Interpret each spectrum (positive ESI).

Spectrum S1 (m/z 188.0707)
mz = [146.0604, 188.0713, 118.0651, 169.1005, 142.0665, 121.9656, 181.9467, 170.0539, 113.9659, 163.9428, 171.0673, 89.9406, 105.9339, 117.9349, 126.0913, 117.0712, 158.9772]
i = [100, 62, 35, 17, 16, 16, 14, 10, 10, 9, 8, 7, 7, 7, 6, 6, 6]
label = ["C9H8NO+ (C2H2O lost)", "C11H10NO2+ precursor", "C8H8N+ (C3H2O2 lost)", "", "", "", "", "", "", "", "", "", "", "", "", "", ""]
What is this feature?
Composition C11H10NO2+; not identified further. Confidence 0.99. Retention 1.5 min.

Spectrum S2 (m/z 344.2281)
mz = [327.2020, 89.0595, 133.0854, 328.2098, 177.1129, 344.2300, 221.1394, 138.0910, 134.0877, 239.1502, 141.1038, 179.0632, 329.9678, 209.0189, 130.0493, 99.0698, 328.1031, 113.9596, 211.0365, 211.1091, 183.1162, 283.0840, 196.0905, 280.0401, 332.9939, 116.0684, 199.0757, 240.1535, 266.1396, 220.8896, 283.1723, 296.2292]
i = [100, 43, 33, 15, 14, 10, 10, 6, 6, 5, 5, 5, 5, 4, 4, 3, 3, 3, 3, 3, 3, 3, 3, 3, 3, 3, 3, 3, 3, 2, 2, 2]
label = ["C14H31O8+ (NH3 lost)", "C4H9O2+ from *CCOCCO", "", "", "", "C14H34NO8+ precursor", "", "", "", "", "", "", "", "", "", "", "", "", "", "", "", "", "", "", "", "", "", "", "", "", "", ""]
Which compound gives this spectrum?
heptaethylene glycol, OCCOCCOCCOCCOCCOCCOCCO; C14H30O8, [M+NH4]+. No standard was run. Likely class: Organooxygen compounds. Confidence 0.94. Retention 2.3 min.
Chance of each structure for C14H30O8 [M+NH4]+: heptaethylene glycol, OCCOCCOCCOCCOCCOCCOCCO: 0.94; none of these: 0.06

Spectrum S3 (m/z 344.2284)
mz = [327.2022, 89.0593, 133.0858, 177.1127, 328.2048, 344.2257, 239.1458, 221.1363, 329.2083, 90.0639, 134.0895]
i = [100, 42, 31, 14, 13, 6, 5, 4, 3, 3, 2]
label = ["C14H31O8+ (NH3 lost)", "C4H9O2+ from *CCOCCO", "", "", "", "C14H34NO8+ precursor", "", "", "", "", ""]
What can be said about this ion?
heptaethylene glycol, OCCOCCOCCOCCOCCOCCOCCO; C14H30O8, [M+NH4]+. No standard was run. Confidence 0.97. Retention 2.3 min.
Chance of each structure for C14H30O8 [M+NH4]+: heptaethylene glycol, OCCOCCOCCOCCOCCOCCOCCO: 0.97; none of these: 0.03

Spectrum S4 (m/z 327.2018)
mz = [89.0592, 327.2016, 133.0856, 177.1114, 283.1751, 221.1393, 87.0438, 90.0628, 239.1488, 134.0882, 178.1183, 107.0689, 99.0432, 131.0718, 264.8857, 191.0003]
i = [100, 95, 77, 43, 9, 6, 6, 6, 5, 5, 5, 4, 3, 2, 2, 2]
label = ["C4H9O2+", "C14H31O8+ precursor", "", "", "C12H27O7+ (C2H4O lost)", "", "C4H7O2+", "", "C10H23O6+ (C4H8O2 lost)", "", "", "", "", "", "", ""]
Which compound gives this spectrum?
Composition C14H31O8+; not identified further. Likely class: Organooxygen compounds. Confidence 1.00. Retention 2.3 min.

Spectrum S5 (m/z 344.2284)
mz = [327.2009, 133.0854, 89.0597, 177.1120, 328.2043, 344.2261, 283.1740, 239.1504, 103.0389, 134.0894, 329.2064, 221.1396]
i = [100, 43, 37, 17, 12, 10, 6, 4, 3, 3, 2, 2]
label = ["C14H31O8+ (NH3 lost)", "", "C4H9O2+ from *CCOCCO", "", "", "C14H34NO8+ precursor", "C12H27O7+ from *OCCOCCOCCOCCOCCOCCO", "", "", "", "", ""]
Which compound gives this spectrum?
heptaethylene glycol, OCCOCCOCCOCCOCCOCCOCCO; C14H30O8, [M+NH4]+. No standard was run. Confidence 0.97. Retention 2.3 min.
Chance of each structure for C14H30O8 [M+NH4]+: heptaethylene glycol, OCCOCCOCCOCCOCCOCCOCCO: 0.97; none of these: 0.03

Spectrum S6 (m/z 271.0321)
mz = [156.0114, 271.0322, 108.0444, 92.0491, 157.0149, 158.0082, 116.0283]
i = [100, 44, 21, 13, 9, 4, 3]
label = ["C6H6NO2S+ from *S(=O)(=O)c1ccc(N)cc1", "C9H11N4O2S2+ precursor", "C6H6NO+", "C6H6N+ from *c1ccc(N)cc1", "", "C6H8NS2+", "C3H6N3S+"]
Annotation?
Putatively sulfamethizole (C9H10N4O2S2, [M+H]+): N(c1nnc(C)s1)S(=O)(=O)c1ccc(N)cc1 A positional isomer or stereoisomer could give the same spectrum. Retention 2.5 min.

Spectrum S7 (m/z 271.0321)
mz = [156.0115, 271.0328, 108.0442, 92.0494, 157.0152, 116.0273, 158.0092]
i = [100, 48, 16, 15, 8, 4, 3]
label = ["C6H6NO2S+ from *S(=O)(=O)c1ccc(N)cc1", "C9H11N4O2S2+ precursor", "C6H6NO+", "C6H6N+ from *c1ccc(N)cc1", "", "C3H6N3S+", "C6H8NS2+"]
What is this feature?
Putatively sulfamethizole (C9H10N4O2S2, [M+H]+): Cc1nnc(NS(=O)(=O)c2ccc(N)cc2)s1 A positional isomer or stereoisomer could give the same spectrum. Retention 2.5 min.

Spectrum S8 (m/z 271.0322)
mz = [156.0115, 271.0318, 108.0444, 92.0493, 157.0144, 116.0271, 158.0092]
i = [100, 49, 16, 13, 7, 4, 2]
label = ["C6H6NO2S+ from *S(=O)(=O)c1ccc(N)cc1", "C9H11N4O2S2+ precursor", "C6H6NO+", "C6H6N+ from *c1ccc(N)cc1", "", "C3H6N3S+", "C6H8NS2+"]
Best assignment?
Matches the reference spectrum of sulfamethizole. Formula C9H10N4O2S2, ion [M+H]+, structure Cc1nnc(NS(=O)(=O)c2ccc(N)cc2)s1. Retention 2.5 min.

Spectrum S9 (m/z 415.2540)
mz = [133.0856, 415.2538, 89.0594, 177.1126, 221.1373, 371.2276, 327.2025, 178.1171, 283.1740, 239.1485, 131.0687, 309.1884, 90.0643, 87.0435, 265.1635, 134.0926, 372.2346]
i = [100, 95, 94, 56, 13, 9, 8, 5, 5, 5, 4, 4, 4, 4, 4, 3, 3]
label = ["", "C18H39O10+ precursor", "C4H9O2+ from *CCOCCO", "", "C10H21O5+ from *CCOCCOCCOCCOCCO", "C16H35O9+ (C2H4O lost)", "C14H31O8+ from *OCCOCCOCCOCCOCCOCCOCCO", "", "C12H27O7+ from *OCCOCCOCCOCCOCCOCCO", "C10H23O6+ from *OCCOCCOCCOCCOCCO", "", "C14H29O7+ from *CCOCCOCCOCCOCCOCCOCCO", "", "C4H7O2+", "C12H25O6+ from *CCOCCOCCOCCOCCOCCO", "", ""]
What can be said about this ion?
Putatively Nonaethylene glycol (C18H38O10, [M+H]+): OCCOCCOCCOCCOCCOCCOCCOCCOCCO. Retention 2.6 min.

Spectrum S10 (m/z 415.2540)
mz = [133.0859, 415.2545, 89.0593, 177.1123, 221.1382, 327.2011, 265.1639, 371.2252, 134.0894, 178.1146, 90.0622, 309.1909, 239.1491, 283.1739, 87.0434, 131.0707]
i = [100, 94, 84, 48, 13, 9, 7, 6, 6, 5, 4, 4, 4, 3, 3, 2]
label = ["", "C18H39O10+ precursor", "C4H9O2+ from *CCOCCO", "", "C10H21O5+ from *CCOCCOCCOCCOCCO", "C14H31O8+ from *OCCOCCOCCOCCOCCOCCOCCO", "C12H25O6+ from *CCOCCOCCOCCOCCOCCO", "C16H35O9+ (C2H4O lost)", "", "", "", "C14H29O7+ from *CCOCCOCCOCCOCCOCCOCCO", "C10H23O6+ from *OCCOCCOCCOCCOCCO", "C12H27O7+ from *OCCOCCOCCOCCOCCOCCO", "C4H7O2+", "C6H11O3+"]
Best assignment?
Neutral formula C18H38O10 ([M+H]+); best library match Nonaethylene glycol, SMILES OCCOCCOCCOCCOCCOCCOCCOCCOCCO. A positional isomer or stereoisomer could give the same spectrum. Retention 2.6 min.

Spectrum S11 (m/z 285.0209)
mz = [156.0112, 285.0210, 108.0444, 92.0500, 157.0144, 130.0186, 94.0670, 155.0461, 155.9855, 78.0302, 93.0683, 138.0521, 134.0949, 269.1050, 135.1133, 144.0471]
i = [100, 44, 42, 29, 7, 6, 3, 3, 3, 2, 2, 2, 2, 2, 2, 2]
label = ["C6H6NO2S+", "C10H10ClN4O2S+ precursor", "C6H6NO+", "C6H6N+", "", "", "", "", "C4H2N3O2S+", "", "", "", "", "", "", ""]
Annotation?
C10H9ClN4O2S, [M+H]+: Sulfachloropyridazine or an isomer (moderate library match). Nc1ccc(S(=O)(=O)Nc2ccc(Cl)nn2)cc1. Retention 2.8 min.

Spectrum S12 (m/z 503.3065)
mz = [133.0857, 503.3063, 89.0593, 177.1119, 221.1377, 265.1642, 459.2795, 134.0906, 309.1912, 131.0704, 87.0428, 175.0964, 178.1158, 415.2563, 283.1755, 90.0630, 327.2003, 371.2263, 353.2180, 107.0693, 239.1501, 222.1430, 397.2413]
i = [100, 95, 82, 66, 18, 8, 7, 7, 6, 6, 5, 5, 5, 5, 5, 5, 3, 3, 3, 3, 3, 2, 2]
label = ["", "C22H47O12+ precursor", "C4H9O2+ from *CCOCCO", "", "C10H21O5+ from *CCOCCOCCOCCOCCO", "C12H25O6+ from *CCOCCOCCOCCOCCOCCO", "", "", "", "C6H11O3+", "", "C8H15O4+", "", "", "C12H27O7+ from *OCCOCCOCCOCCOCCOCCO", "", "C14H31O8+ from *OCCOCCOCCOCCOCCOCCOCCO", "", "", "C4H11O3+ from *OCCOCCO", "", "", ""]
Best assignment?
Neutral formula C22H46O12 ([M+H]+); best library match undecaethylene glycol, SMILES OCCOCCOCCOCCOCCOCCOCCOCCOCCOCCOCCO. Retention 2.8 min.

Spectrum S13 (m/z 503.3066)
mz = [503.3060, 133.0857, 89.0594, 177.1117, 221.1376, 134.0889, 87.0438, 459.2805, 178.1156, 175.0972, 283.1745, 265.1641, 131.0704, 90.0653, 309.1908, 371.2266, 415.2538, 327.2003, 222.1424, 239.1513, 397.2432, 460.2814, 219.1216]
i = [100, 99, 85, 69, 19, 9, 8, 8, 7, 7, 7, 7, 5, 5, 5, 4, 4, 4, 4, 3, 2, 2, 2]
label = ["C22H47O12+ precursor", "", "C4H9O2+ from *CCOCCO", "", "C10H21O5+ from *CCOCCOCCOCCOCCO", "", "C4H7O2+", "C20H43O11+ (C2H4O lost)", "", "C8H15O4+", "C12H27O7+ from *OCCOCCOCCOCCOCCOCCO", "C12H25O6+ from *CCOCCOCCOCCOCCOCCO", "C6H11O3+", "", "", "", "", "C14H31O8+ from *OCCOCCOCCOCCOCCOCCOCCO", "", "", "", "", ""]
Which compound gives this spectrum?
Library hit: undecaethylene glycol; C22H46O12; [M+H]+; OCCOCCOCCOCCOCCOCCOCCOCCOCCOCCOCCO. Retention 2.8 min.

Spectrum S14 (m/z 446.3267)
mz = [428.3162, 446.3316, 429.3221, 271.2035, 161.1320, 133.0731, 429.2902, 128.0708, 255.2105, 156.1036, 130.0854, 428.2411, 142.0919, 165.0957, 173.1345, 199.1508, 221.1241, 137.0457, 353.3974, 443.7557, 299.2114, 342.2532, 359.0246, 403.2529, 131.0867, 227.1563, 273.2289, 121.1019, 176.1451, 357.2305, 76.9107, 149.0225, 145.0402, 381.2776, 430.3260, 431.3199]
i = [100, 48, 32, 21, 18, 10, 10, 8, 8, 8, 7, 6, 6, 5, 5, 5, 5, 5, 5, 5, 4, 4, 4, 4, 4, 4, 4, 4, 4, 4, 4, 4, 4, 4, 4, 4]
label = ["C27H42NO3+ (H2O lost)", "", "", "C19H27O+", "C12H17+", "", "", "C6H10NO2+", "C19H27+", "", "C6H12NO2+", "", "", "", "", "", "", "", "", "", "", "", "", "", "", "", "", "C9H13+", "", "", "", "", "", "", "", ""]
What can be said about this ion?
Composition C27H44NO4+; not identified further. Confidence 0.97. Retention 4.0 min.

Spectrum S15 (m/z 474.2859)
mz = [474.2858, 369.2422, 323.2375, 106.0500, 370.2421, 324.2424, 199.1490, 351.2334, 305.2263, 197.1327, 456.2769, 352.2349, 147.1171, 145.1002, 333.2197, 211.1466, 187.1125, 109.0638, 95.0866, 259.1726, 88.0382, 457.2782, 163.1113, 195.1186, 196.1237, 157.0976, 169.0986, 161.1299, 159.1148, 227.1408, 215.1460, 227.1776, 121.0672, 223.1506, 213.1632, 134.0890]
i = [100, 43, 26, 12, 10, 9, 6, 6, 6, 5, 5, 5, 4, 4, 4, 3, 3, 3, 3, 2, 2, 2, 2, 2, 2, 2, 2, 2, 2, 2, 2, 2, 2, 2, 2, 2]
label = ["C27H40NO6+ precursor", "C24H33O3+", "C23H31O+", "C3H8NO3+", "", "", "C15H19+", "C24H31O2+", "C23H29+", "C15H17+", "", "", "C11H15+", "C11H13+", "C24H29O+", "C16H19+", "C13H15O+", "C7H9O+", "", "", "C3H6NO2+", "", "C11H15O+", "", "", "", "", "", "", "", "", "C17H23+", "", "", "C16H21+", ""]
Which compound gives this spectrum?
C27H40NO6+; most likely C27H39NO6 as [M+H]+. No structure assigned. Confidence 0.91. Retention 4.0 min.
Chance of each structure for C27H39NO6 [M+H]+: CC(CCC(=O)NC(CO)C(=O)O)C1CCC2C3CCC4=CC(=O)CCC4(C)C3CC(=O)C12C (in silico): 0.19; none of these: 0.81

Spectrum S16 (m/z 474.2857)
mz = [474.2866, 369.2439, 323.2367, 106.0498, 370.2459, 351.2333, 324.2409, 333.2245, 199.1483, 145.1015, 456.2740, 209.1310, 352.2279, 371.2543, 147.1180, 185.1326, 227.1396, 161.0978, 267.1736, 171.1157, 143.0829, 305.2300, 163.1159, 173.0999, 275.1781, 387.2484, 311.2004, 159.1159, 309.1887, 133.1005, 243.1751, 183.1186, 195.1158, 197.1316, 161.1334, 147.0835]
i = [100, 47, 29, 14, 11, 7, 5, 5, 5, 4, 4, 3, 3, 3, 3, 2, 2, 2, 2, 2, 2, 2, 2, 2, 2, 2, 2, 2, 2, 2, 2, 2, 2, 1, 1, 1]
label = ["C27H40NO6+ precursor", "C24H33O3+", "C23H31O+", "C3H8NO3+", "", "C24H31O2+", "", "C17H33O6+", "C15H19+", "C11H13+", "C27H38NO5+ (H2O lost)", "C16H17+", "C23H30NO2+", "", "", "C14H17+", "", "", "C19H23O+", "C13H15+", "", "C16H33O5+", "", "", "", "", "", "", "", "", "", "", "", "", "", ""]
Identity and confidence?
C27H40NO6+; most likely C27H39NO6 as [M+H]+. No structure assigned. Likely class: Steroids and steroid derivatives. Confidence 0.92. Retention 4.0 min.
Chance of each structure for C27H39NO6 [M+H]+: CC(CCC(=O)NC(CO)C(=O)O)C1CCC2C3CCC4=CC(=O)CCC4(C)C3CC(=O)C12C (in silico): 0.19; none of these: 0.81

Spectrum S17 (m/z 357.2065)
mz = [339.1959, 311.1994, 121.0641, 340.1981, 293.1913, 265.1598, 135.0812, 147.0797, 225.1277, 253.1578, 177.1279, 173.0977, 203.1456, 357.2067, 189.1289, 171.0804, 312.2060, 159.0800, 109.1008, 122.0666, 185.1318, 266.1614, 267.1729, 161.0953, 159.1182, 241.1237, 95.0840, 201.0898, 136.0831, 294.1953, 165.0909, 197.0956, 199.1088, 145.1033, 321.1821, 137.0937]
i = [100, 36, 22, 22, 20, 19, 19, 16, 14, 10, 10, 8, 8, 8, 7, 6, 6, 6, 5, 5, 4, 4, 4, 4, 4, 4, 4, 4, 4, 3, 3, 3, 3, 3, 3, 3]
label = ["C22H27O3+ (H2O lost)", "C21H27O2+ (CH2O2 lost)", "C8H9O+", "", "C21H25O+ (CH2O2 + H2O lost)", "C19H21O+ (C3H8O3 lost)", "", "C10H11O+", "C16H17O+", "C18H21O+", "C12H17O+", "", "", "C22H29O4+ precursor", "", "C12H11O+", "", "C11H11O+", "C8H13+", "", "C14H17+", "", "", "", "", "", "", "", "", "", "", "", "", "", "", ""]
Which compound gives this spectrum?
Composition C22H29O4+; not identified further. Likely class: Steroids and steroid derivatives. Confidence 1.00. Retention 4.1 min.

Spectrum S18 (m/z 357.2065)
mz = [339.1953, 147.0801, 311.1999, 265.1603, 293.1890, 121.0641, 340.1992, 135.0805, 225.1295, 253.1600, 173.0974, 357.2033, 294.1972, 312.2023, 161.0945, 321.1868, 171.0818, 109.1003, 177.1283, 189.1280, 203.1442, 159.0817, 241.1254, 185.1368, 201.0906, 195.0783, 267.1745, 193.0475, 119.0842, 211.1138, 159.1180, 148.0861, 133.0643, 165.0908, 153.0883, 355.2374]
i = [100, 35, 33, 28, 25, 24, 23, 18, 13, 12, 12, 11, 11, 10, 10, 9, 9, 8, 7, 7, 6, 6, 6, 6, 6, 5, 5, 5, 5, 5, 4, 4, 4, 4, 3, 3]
label = ["C22H27O3+ (H2O lost)", "C10H11O+", "C21H27O2+ (CH2O2 lost)", "", "C21H25O+ (CH2O2 + H2O lost)", "C8H9O+", "", "C9H11O+", "", "", "", "C22H29O4+ precursor", "C21H26O+•", "", "", "", "", "C8H13+", "", "C13H17O+", "", "", "", "", "C13H13O2+", "", "C19H23O+ (C3H6O3 lost)", "", "C9H11+", "", "", "", "", "", "", ""]
Which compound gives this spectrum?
C22H29O4+; most likely C22H28O4 as [M+H]+. No structure assigned. Likely class: Steroids and steroid derivatives. Confidence 0.97. Retention 4.1 min.
Chance of each structure for C22H28O4 [M+H]+: CC(C(=O)O)C1CCC2C3CCC4=CC(=O)C=CC4(C)C3C(=O)CC12C: 0.08; CC1CC2C3CCC4=CC(=O)C=CC4(C)C3CCC2(C)C1C(=O)C(=O)O: 0.05; CC(C(=O)O)C1CCC2C3CCC4=CC(=O)C=CC4(C)C3CC(=O)C12C (in silico): 0.05; CC1CC2C3CCC4=CC(=O)C=CC4(C)C34OC4CC2(C)C1C(=O)CO: 0.04; none of these: 0.78

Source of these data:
Source: Homo sapiens
Mass spectrometer: maXis
Study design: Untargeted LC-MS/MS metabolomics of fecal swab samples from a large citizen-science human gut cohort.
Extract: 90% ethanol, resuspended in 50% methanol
Clinical group: unhealthy (not otherwise specified)
Material: feces
Study: AmericanGut3K dataset
MassIVE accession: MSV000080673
